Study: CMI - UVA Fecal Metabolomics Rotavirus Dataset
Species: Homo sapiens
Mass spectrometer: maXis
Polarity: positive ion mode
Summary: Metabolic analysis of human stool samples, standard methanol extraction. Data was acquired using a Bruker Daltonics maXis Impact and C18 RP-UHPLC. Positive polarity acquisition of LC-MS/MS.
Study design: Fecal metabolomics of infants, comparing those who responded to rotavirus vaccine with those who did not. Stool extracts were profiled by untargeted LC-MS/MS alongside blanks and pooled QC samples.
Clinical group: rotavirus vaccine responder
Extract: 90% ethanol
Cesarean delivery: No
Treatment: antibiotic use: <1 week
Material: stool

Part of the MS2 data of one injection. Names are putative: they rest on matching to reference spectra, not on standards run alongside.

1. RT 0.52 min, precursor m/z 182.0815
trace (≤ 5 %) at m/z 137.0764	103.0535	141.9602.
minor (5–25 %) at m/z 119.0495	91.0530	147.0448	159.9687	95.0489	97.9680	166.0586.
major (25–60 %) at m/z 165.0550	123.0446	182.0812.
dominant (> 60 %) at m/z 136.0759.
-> Assigned ions: 165.0550 C9H9O3+, 136.0759 C8H10NO+. Composition C9H12NO3+; not identified further. Likely class: Carboxylic acids and derivatives.

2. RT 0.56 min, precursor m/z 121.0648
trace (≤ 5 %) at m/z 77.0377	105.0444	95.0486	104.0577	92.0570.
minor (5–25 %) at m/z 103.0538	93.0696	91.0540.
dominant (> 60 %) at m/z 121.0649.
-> Main product ions: 103.0538 C8H7+, 95.0486 C6H7O+, 93.0696 C7H9+, 91.0540 C7H7+, 77.0377 C6H5+. Composition C8H9O+; not identified further.

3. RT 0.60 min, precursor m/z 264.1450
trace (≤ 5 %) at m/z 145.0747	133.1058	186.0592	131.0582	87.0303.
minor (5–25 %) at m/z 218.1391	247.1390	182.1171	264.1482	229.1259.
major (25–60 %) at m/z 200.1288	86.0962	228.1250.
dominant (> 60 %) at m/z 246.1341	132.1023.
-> C11H22NO6+; most likely C11H21NO6 as [M+H]+. No structure assigned. Likely class: Carboxylic acids and derivatives.
Ranked candidates for C11H21NO6 [M+H]+: 0.08 CC(C)CC(NCC(=O)C(O)C(O)CO)C(=O)O; 0.03 CC(C)CC(NC1OC(CO)C(O)C1O)C(=O)O (in silico); 0.03 CC(C)CC(NC(=O)CC(O)C(O)CO)C(=O)O (in silico); 0.86 other

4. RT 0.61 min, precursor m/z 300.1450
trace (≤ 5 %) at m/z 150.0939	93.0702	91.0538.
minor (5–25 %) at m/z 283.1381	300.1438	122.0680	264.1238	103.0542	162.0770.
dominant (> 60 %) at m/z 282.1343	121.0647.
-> C14H22NO6+; most likely C14H21NO6 as [M+H]+. No structure assigned.
Ranked candidates for C14H21NO6 [M+H]+: 0.06 Oc1ccc(CCNCC2(O)OCC(O)C(O)C2O)cc1 (in silico); 0.05 OCC1OC(O)(CNCCc2ccc(O)cc2)C(O)C1O (in silico); 0.89 other

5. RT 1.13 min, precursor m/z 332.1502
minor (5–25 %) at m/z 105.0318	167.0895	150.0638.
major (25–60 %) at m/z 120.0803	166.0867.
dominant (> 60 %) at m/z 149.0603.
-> Composition C18H22NO5+; not identified further. This ion alone may not settle the call.

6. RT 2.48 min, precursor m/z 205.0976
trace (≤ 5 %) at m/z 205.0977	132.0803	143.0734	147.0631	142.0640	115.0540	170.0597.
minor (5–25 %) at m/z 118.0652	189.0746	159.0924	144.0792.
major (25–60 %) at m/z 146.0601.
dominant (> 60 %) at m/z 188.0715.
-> The precursor loses H3N (ammonia) to 188.0715. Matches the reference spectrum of Tryptophan. Formula C11H12N2O2, ion [M+H]+, structure NC(Cc1c[nH]c2ccccc12)C(=O)O. Alternative with the same formula: O=C(O)CNCc1c[nH]c2ccccc12. (Indoles and derivatives)

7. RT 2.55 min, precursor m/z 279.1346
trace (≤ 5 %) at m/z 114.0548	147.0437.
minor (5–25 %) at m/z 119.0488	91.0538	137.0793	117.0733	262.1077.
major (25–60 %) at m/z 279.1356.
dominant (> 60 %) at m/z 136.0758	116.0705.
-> Fragment formulas: 136.0758 C8H10NO+, 119.0488 C8H7O+, 116.0705 C5H10NO2+. Level 2: tyrosyl-proline | C14H18N2O4 | [M+H]+ | NC(Cc1ccc(O)cc1)C(=O)N1CCCC1C(=O)O

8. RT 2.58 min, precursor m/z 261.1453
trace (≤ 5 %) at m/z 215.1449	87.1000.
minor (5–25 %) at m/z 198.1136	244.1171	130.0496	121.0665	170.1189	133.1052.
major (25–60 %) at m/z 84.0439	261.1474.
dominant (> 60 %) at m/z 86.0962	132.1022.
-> [M+H]+, C11H20N2O5, CC(C)CC(NC(=O)CCC(N)C(=O)O)C(=O)O, gamma-Glutamylleucine [level 2] Isomers are not excluded. Belongs to Carboxylic acids and derivatives.

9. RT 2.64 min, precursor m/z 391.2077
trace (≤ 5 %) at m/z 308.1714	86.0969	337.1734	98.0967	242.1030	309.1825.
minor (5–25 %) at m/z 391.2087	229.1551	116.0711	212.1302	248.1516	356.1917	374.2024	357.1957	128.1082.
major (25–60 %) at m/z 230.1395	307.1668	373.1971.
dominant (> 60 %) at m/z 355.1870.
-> C17H31N2O8+; most likely C17H30N2O8 as [M+H]+. No structure assigned. Likely class: Carboxylic acids and derivatives.
Ranked candidates for C17H30N2O8 [M+H]+: 0.17 CC(C)CC(NCC(=O)C(O)C(O)C(O)CO)C(=O)N1CCCC1C(=O)O (in silico); 0.03 CCC(C)C(NCC(=O)C(O)C(O)C(O)CO)C(=O)N1CCCC1C(=O)O (in silico); 0.80 other

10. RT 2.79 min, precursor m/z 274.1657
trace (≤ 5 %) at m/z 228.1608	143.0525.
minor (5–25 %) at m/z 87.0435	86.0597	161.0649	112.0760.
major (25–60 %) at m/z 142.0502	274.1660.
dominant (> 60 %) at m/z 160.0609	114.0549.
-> C13H24NO5+; most likely C13H23NO5 as [M+H]+. No structure assigned. Likely class: Carboxylic acids and derivatives.
Ranked candidates for C13H23NO5 [M+H]+: 0.21 CCCCCC(=O)CC(NCCCC(=O)O)C(=O)O (in silico); 0.79 other

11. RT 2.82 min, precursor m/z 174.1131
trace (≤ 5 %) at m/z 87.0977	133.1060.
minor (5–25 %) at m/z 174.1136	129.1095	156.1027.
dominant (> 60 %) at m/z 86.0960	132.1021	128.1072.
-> Neutral losses: C2H2O (ketene) to 132.1021, CH2O2 (formic acid (or H2O + CO)) to 128.1072. Marker ions: 86.0960 leucine/isoleucine immonium. [M+H]+ of N-acetyl-l-leucine (C8H15NO3); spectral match. CC(=O)NC(CC(C)C)C(=O)O A positional isomer or stereoisomer could give the same spectrum. Class: Organic acids and derivatives / Carboxylic acids and derivatives.

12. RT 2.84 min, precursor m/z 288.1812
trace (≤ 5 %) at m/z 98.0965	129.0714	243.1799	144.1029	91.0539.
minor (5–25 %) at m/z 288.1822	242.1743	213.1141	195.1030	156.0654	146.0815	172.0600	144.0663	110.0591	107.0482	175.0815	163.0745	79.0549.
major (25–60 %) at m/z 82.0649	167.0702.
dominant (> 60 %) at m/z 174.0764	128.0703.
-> Main product ions: 174.0764 C7H12NO4+, 128.0703 C6H10NO2+. C14H26NO5+; most likely C14H25NO5 as [M+H]+. No structure assigned.

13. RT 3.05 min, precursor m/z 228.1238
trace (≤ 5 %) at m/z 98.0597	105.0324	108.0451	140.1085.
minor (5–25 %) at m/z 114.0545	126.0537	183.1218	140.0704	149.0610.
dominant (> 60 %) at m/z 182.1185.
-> C11H18NO4+; most likely C11H17NO4 as [M+H]+. No structure assigned. Likely class: Carboxylic acids and derivatives.
Ranked candidates for C11H17NO4 [M+H]+: 0.14 2-(2,6-dioxopiperidin-1-yl)-4-methylpentanoic acid, CC(C)CC(C(=O)O)N1C(=O)CCCC1=O; 0.14 2-(2,6-dioxopiperidin-1-yl)-3-methylpentanoic acid, CCC(C)C(C(=O)O)N1C(=O)CCCC1=O; 0.08 2-(2,6-dioxopiperidin-1-yl)hexanoic acid, CCCCC(C(=O)O)N1C(=O)CCCC1=O; 0.64 other

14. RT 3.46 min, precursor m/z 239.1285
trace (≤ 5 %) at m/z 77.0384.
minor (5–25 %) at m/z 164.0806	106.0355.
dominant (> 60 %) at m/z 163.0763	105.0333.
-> Assigned ions: 163.0763 C10H11O2+, 105.0333 C7H5O+, 77.0384 C6H5+. C13H19O4+; most likely C13H18O4 as [M+H]+. No structure assigned. Likely class: Benzene and substituted derivatives.
Ranked candidates for C13H18O4 [M+H]+: 0.30 1-(2-hydroxypropoxy)propan-2-yl benzoate, CC(O)COCC(C)OC(=O)c1ccccc1; 0.12 3-(3-hydroxypropoxy)propyl benzoate, O=C(OCCCOCCCO)c1ccccc1; 0.06 2-(2-hydroxypropoxy)propyl benzoate, CC(O)COC(C)COC(=O)c1ccccc1; 0.06 1-(1-hydroxypropan-2-yloxy)propan-2-yl benzoate, CC(CO)OCC(C)OC(=O)c1ccccc1; 0.03 2-(1-hydroxypropan-2-yloxy)propyl benzoate, CC(CO)OC(C)COC(=O)c1ccccc1; 0.43 other

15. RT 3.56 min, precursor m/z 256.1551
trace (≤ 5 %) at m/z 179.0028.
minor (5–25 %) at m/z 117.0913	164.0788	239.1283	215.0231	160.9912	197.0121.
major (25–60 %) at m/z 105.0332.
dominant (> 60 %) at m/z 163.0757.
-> C13H22NO4+; most likely C13H18O4 as [M+NH4]+. No structure assigned. Likely class: Benzene and substituted derivatives.
Ranked candidates for C13H18O4 [M+NH4]+: 0.28 1-(2-hydroxypropoxy)propan-2-yl benzoate, CC(O)COCC(C)OC(=O)c1ccccc1; 0.09 1-(1-hydroxypropan-2-yloxy)propan-2-yl benzoate, CC(CO)OCC(C)OC(=O)c1ccccc1; 0.07 2-(2-hydroxypropoxy)propyl benzoate, CC(O)COC(C)COC(=O)c1ccccc1; 0.03 2-(1-hydroxypropan-2-yloxy)propyl benzoate, CC(CO)OC(C)COC(=O)c1ccccc1; 0.53 other

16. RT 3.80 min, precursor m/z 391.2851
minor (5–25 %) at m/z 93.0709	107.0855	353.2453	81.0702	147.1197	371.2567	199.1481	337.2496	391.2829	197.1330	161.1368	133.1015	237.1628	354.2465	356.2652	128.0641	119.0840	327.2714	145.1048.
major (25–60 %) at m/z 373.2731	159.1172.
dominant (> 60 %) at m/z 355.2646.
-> Composition C24H39O4+; not identified further.

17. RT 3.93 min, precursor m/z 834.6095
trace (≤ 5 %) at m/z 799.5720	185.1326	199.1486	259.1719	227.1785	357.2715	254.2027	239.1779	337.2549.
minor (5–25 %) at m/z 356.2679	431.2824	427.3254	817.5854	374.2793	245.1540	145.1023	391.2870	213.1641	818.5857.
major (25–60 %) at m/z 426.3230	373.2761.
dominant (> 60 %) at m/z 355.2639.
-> Composition C48H84NO10+; not identified further. Likely class: Steroids and steroid derivatives.

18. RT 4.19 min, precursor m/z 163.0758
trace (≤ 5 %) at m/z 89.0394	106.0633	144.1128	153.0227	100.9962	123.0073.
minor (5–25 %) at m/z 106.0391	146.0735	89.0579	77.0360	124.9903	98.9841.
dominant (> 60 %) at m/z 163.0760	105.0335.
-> Composition C10H11O2+; not identified further. Possibly formed in the source.

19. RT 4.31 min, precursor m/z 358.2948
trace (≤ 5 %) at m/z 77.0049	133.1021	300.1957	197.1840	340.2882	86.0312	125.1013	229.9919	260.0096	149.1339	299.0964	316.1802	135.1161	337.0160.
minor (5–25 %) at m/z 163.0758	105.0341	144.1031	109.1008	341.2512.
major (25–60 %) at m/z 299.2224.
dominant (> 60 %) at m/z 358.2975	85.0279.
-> Fragment formulas: 299.2224 C17H31O4+, 163.0758 C10H11O2+, 85.0279 C4H5O2+. [M+H]+ of CAR 13:0, C20H39NO4 (rule-based lipid annotation).

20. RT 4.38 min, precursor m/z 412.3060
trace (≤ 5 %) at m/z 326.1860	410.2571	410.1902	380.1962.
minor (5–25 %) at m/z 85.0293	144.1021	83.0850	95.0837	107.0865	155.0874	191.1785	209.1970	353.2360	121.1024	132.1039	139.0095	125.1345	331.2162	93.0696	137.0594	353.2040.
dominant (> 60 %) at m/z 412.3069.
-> CAR 16:2;O, C23H41NO5, [M+H]+; acylcarnitine by its class-specific fragments.
